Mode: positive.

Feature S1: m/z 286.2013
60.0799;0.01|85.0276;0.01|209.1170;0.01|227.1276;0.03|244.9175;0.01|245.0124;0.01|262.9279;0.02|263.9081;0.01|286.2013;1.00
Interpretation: The ion is C15H28NO4+. May be an in-source fragment. (p = 0.94). Energy setting: 10.
Peak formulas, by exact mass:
286.2013 C15H28NO4+ (precursor)
227.1276 C12H19O4+ (C3H9N lost)
209.1170 C12H17O3+ (C3H11NO lost)
85.0276 C4H5O2+
60.0799 C3H10N+

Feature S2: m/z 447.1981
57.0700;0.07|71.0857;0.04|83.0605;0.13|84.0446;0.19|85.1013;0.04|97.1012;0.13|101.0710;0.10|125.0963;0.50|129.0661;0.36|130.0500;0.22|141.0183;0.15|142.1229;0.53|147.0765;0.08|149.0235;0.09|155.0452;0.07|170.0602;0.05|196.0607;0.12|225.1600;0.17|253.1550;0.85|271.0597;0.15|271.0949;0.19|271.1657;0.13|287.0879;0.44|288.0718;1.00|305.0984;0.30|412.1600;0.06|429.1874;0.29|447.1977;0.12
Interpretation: Best ion formula, uncertain: C19H31N2O10+. (p = 0.82). Energy setting: 25.
Peak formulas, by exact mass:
447.1977 C19H31N2O10+ (precursor)
429.1874 C19H29N2O9+ (H2O lost)
412.1600 C19H26NO9+ (H2O + NH3 lost)
305.0984 C11H17N2O8+
288.0718 C11H14NO8+
287.0879 C11H15N2O7+
271.1657 C13H23N2O4+
253.1550 C13H21N2O3+
225.1600 C12H21N2O2+
196.0607 C9H10NO4+
170.0602 C11H8NO+
155.0452 C6H7N2O3+
149.0235 C8H5O3+
147.0765 C5H11N2O3+
142.1229 C8H16NO+
141.0183 C6H5O4+
130.0500 C5H8NO3+
129.0661 C5H9N2O2+
125.0963 C8H13O+
101.0710 C4H9N2O+
97.1012 C7H13+
85.1013 C6H13+
84.0446 C4H6NO+
83.0605 C4H7N2+
71.0857 C5H11+
57.0700 C4H9+

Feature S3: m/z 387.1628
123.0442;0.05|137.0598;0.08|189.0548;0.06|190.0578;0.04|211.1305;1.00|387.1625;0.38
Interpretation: C16H28NaO9+; most likely C16H28O9 as [M+Na]+. No structure assigned. (p = 0.98). Energy setting: 30.
Peak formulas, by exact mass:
387.1625 C16H28NaO9+ (precursor)
211.1305 C10H20NaO3+
189.0548 C11H9O3+
137.0598 C8H9O2+
123.0442 C7H7O2+

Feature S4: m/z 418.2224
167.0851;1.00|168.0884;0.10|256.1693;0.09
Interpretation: The ion is C23H32NO6+. (p = 0.99). Energy setting: 25.
Peak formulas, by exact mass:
256.1693 C17H22NO+
167.0851 C13H11+

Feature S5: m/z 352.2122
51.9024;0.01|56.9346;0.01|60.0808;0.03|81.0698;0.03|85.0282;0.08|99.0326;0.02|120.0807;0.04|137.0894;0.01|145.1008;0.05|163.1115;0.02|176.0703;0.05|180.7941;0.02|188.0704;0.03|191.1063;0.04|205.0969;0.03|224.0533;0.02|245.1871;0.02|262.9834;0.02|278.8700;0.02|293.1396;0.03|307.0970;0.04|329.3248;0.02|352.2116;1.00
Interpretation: The ion is C19H30NO5+. (p = 0.98). Energy setting: 20.
Peak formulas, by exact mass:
352.2116 C19H30NO5+ (precursor)
293.1396 C16H21O5+ (C3H9N lost)
191.1063 C12H15O2+
188.0704 C11H10NO2+
176.0703 C10H10NO2+
163.1115 C11H15O+
145.1008 C11H13+
120.0807 C8H10N+
85.0282 C4H5O2+
81.0698 C6H9+
60.0808 C3H10N+

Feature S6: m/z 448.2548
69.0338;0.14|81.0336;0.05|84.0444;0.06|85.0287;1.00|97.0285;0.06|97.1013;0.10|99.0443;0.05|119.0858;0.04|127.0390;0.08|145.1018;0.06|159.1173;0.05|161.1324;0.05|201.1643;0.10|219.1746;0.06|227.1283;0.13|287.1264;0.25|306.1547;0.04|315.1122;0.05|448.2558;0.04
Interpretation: The ion is C21H38NO9+. Likely class: Fatty Acyls. (p = 0.99). Energy setting: 40.
Peak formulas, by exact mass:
448.2558 C21H38NO9+ (precursor)
306.1547 C13H24NO7+
227.1283 C12H19O4+
219.1746 C15H23O+
201.1643 C15H21+
161.1324 C12H17+
159.1173 C12H15+
145.1018 C11H13+
127.0390 C6H7O3+
119.0858 C9H11+
99.0443 C5H7O2+
97.1013 C7H13+
97.0285 C5H5O2+
85.0287 C4H5O2+
84.0444 C4H6NO+
81.0336 C5H5O+
69.0338 C4H5O+

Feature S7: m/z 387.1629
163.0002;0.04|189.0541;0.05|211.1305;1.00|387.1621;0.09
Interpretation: C16H28NaO9+; most likely C16H28O9 as [M+Na]+. No structure assigned. (p = 0.96). Energy setting: 40.
Peak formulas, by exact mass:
387.1621 C16H28NaO9+ (precursor)
211.1305 C10H20NaO3+
189.0541 C11H9O3+

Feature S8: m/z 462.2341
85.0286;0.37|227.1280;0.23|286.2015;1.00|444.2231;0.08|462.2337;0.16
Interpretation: The ion is C21H36NO10+. Likely class: Fatty Acyls. (p = 0.99). Energy setting: 30.
Peak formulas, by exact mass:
462.2337 C21H36NO10+ (precursor)
444.2231 C21H34NO9+ (H2O lost)
286.2015 C15H28NO4+
227.1280 C12H19O4+
85.0286 C4H5O2+

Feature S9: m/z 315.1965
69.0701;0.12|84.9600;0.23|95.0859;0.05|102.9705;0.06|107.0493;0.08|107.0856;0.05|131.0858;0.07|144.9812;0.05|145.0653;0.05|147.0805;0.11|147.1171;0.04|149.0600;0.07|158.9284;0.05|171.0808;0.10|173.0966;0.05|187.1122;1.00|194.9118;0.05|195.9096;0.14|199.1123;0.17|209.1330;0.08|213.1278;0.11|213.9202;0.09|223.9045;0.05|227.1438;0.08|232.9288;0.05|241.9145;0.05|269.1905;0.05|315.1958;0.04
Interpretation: Tentative: 1,4a-dimethyl-9-oxo-7-propan-2-yl-3,4,10,10a-tetrahydro-2H-phenanthrene-1-carboxylic acid (C20H26O3, [M+H]+), CC(C)c1ccc2c(c1)C(=O)CC1C(C)(C(=O)O)CCCC21C, or a close isomer. Compound class: Lipids and lipid-like molecules > Prenol lipids. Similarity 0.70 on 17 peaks. Energy setting: 40.
Peak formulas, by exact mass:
315.1958 C20H27O3+ (precursor)
269.1905 C19H25O+ (CH2O2 lost)
227.1438 C16H19O+ (C4H8O2 lost)
213.1278 C15H17O+
209.1330 C16H17+
199.1123 C14H15O+
187.1122 C13H15O+
173.0966 C12H13O+
171.0808 C12H11O+
147.1171 C11H15+
147.0805 C10H11O+
145.0653 C10H9O+
131.0858 C10H11+
107.0856 C8H11+
69.0701 C5H9+

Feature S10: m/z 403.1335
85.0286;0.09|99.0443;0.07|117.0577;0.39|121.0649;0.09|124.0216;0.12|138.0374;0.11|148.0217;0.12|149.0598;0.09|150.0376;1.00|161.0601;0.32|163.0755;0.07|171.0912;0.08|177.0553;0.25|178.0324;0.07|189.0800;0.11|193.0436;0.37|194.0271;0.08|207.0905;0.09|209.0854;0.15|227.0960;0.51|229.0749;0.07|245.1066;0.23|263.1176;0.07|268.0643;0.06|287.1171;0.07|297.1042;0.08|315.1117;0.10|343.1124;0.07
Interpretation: C20H23N2O5S+; most likely C20H22N2O5S as [M+H]+. No structure assigned. Likely class: Benzothiazepines. (p = 0.91). Energy setting: 40.
Peak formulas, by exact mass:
343.1124 C18H19N2O3S+ (C2H4O2 lost)
268.0643 C12H14NO4S+
263.1176 C17H15N2O+
209.0854 C8H17O4S+
194.0271 C9H8NO2S+
193.0436 C9H9N2OS+
178.0324 C9H8NOS+
177.0553 C10H9O3+
171.0912 C11H11N2+
163.0755 C10H11O2+
161.0601 C10H9O2+
150.0376 C8H8NS+
149.0598 C9H9O2+
148.0217 C8H6NS+
138.0374 C7H8NS+
124.0216 C6H6NS+
121.0649 C8H9O+
117.0577 C8H7N+•
99.0443 C5H7O2+
85.0286 C4H5O2+

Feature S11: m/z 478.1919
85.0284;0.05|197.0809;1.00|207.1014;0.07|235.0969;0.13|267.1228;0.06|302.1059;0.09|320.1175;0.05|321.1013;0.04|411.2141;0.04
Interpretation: C20H32NO12+; most likely C20H28O12 as [M+NH4]+. No structure assigned. (p = 0.96). Energy setting: 40.
Peak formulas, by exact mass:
267.1228 C14H19O5+
235.0969 C13H15O4+
207.1014 C12H15O3+
197.0809 C10H13O4+
85.0284 C4H5O2+

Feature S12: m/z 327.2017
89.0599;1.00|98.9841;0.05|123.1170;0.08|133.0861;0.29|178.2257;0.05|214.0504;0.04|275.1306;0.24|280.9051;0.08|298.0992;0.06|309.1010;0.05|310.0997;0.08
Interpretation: heptaethylene glycol, OCCOCCOCCOCCOCCOCCOCCO or a close isomer (C14H30O8, [M+H]+). Likely class: Organooxygen compounds. (p = 0.93). Energy setting: 30.
Structure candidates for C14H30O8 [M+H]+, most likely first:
heptaethylene glycol, OCCOCCOCCOCCOCCOCCOCCO (0.47)
not listed (0.53)
Peak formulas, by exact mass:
133.0861 C6H13O3+
123.1170 C9H15+
89.0599 C4H9O2+

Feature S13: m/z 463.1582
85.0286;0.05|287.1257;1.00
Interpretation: The ion is C21H28NaO10+. (p = 0.94). Energy setting: 30.
Peak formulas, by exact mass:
287.1257 C15H20NaO4+
85.0286 C4H5O2+

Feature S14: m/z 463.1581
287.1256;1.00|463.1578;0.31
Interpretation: The ion is C21H28NaO10+. (p = 0.96). Energy setting: 15.
Peak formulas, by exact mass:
463.1578 C21H28NaO10+ (precursor)
287.1256 C15H20NaO4+

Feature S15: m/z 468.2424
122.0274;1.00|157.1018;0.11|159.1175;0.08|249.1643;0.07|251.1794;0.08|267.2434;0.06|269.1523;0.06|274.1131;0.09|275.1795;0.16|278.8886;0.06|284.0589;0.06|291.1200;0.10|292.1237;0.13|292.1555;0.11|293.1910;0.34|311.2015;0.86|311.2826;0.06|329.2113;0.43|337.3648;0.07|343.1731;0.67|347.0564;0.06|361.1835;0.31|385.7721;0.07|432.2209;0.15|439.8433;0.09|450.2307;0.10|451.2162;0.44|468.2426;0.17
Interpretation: C24H38NO6S+; most likely C24H37NO6S as [M+H]+. No structure assigned. Likely class: Steroids and steroid derivatives. (p = 0.98). Energy setting: 25.
Peak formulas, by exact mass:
468.2426 C24H38NO6S+ (precursor)
451.2162 C24H35O6S+ (NH3 lost)
450.2307 C24H36NO5S+ (H2O lost)
432.2209 C24H34NO4S+ (2 H2O lost)
361.1835 C21H29O3S+
343.1731 C21H27O2S+
329.2113 C21H29O3+
311.2015 C21H27O2+
293.1910 C21H25O+
292.1555 C16H22NO4+
284.0589 C12H14NO5S+
275.1795 C21H23+
251.1794 C19H23+
249.1643 C19H21+
159.1175 C12H15+
157.1018 C12H13+
122.0274 C3H8NO2S+

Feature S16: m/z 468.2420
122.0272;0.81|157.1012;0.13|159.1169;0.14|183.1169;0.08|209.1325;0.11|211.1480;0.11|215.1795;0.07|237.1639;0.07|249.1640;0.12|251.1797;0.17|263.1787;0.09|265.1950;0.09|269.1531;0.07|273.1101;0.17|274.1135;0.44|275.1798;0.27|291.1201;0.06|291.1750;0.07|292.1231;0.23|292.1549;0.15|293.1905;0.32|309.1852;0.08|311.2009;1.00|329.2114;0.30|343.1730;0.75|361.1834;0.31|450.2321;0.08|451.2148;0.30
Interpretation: C24H38NO6S+; most likely C24H37NO6S as [M+H]+. No structure assigned. Likely class: Steroids and steroid derivatives. (p = 0.97). Energy setting: 30.
Peak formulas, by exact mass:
451.2148 C24H35O6S+ (NH3 lost)
450.2321 C24H36NO5S+ (H2O lost)
361.1834 C21H29O3S+
343.1730 C21H27O2S+
329.2114 C21H29O3+
311.2009 C21H27O2+
309.1852 C21H25O2+
293.1905 C21H25O+
292.1549 C16H22NO4+
291.1750 C21H23O+
275.1798 C21H23+
269.1531 C18H21O2+
265.1950 C20H25+
251.1797 C19H23+
249.1640 C19H21+
237.1639 C18H21+
215.1795 C16H23+
211.1480 C16H19+
209.1325 C16H17+
183.1169 C14H15+
159.1169 C12H15+
157.1012 C12H13+
122.0272 C3H8NO2S+

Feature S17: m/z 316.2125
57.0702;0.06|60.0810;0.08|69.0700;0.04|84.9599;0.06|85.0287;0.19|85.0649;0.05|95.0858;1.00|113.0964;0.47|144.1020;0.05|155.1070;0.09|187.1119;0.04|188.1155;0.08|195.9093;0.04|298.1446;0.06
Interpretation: The ion is C16H30NO5+. (p = 0.98). Energy setting: 40.
Peak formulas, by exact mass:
187.1119 C13H15O+
155.1070 C9H15O2+
144.1020 C7H14NO2+
113.0964 C7H13O+
95.0858 C7H11+
85.0649 C5H9O+
85.0287 C4H5O2+
69.0700 C5H9+
60.0810 C3H10N+
57.0702 C4H9+

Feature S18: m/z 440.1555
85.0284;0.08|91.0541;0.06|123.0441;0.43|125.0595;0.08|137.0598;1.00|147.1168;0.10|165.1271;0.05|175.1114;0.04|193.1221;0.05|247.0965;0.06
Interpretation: C20H26NO10+; most likely C20H22O10 as [M+NH4]+. No structure assigned. (p = 0.95). Energy setting: 50.
Peak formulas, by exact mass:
247.0965 C14H15O4+
193.1221 C12H17O2+
175.1114 C12H15O+
165.1271 C11H17O+
147.1168 C11H15+
137.0598 C8H9O2+
125.0595 C7H9O2+
123.0441 C7H7O2+
91.0541 C7H7+
85.0284 C4H5O2+

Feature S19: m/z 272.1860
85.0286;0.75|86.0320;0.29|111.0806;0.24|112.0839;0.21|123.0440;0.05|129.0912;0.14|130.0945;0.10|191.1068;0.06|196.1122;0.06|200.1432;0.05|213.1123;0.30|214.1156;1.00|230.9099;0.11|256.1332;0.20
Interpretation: Lipid: CAR 7:1 (C14H25NO4, [M+H]+). Double-bond position and branching are not determined. Energy setting: 20.
Peak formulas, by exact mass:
213.1123 C11H17O4+ (C3H9N lost)
200.1432 C14H18N+ (H8O4 lost)
191.1068 C12H15O2+ (C2H11NO2 lost)
129.0912 C7H13O2+
123.0440 C7H7O2+
111.0806 C7H11O+
85.0286 C4H5O2+

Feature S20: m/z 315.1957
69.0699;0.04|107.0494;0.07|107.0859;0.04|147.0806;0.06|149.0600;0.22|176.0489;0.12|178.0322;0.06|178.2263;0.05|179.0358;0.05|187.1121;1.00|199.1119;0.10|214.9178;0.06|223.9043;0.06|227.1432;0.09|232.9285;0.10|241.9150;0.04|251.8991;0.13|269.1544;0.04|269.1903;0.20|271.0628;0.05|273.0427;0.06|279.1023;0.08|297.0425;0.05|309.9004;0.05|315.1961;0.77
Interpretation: C20H27O3+; most likely C20H26O3 as [M+H]+. No structure assigned. Likely class: Prenol lipids. (p = 0.92). Energy setting: 25.
Structure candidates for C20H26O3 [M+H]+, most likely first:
CC(C)c1ccc2c(c1)C(=O)CC1C(C)(C(=O)O)CCCC21C (0.34)
CC(C)c1ccc2c(c1)C(=O)CC1C(C)(OC=O)CCCC21C (0.04)
not listed (0.62)
Peak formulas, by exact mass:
315.1961 C20H27O3+ (precursor)
269.1903 C19H25O+ (CH2O2 lost)
269.1544 C18H21O2+ (C2H6O lost)
227.1432 C16H19O+ (C4H8O2 lost)
199.1119 C14H15O+
187.1121 C13H15O+
149.0600 C9H9O2+
147.0806 C10H11O+
107.0859 C8H11+
107.0494 C7H7O+
69.0699 C5H9+

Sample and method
Species named by the depositors: Homo sapiens
Study: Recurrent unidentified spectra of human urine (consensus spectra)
